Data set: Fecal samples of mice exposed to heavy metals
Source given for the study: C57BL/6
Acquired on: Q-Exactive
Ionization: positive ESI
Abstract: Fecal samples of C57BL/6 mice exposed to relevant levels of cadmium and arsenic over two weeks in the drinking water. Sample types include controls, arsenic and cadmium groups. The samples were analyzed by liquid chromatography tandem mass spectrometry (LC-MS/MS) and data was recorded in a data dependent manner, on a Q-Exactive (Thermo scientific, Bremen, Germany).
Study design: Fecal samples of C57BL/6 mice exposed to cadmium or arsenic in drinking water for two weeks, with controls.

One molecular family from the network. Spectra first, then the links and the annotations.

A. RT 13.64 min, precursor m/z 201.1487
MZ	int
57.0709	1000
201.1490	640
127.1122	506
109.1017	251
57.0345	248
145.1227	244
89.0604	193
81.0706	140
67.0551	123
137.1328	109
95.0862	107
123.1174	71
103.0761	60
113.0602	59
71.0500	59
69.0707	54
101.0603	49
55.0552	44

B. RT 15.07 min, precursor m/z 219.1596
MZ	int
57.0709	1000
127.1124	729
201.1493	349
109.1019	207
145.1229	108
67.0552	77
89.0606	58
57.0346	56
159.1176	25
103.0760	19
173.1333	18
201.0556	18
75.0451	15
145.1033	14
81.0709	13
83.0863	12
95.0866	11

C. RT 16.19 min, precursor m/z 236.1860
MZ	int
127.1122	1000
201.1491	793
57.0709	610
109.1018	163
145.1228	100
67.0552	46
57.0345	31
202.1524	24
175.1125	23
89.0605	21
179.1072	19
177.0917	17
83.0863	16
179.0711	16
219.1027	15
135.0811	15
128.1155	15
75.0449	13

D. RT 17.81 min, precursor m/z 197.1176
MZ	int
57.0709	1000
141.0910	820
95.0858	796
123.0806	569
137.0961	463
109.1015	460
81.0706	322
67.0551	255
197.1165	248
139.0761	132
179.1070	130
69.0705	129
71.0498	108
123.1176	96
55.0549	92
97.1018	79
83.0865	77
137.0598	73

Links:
C vs B: delta m/z 17.0264, +H3N
B vs A: delta m/z 18.0109, +H2O
A vs D: delta m/z 4.0311, +H4

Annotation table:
B: [M+H]+ of MG 8:0, C11H22O4; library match, given at the level the spectrum supports. The spectrum gives chain length, not branching or attachment site. (monoacylglycerol)
C: The ion is C11H26NO4+.
A: The ion is C11H21O3+. Estimated probability 1.00.
D: C11H17O3+; most likely C11H16O3 as [M+H]+. No structure assigned.
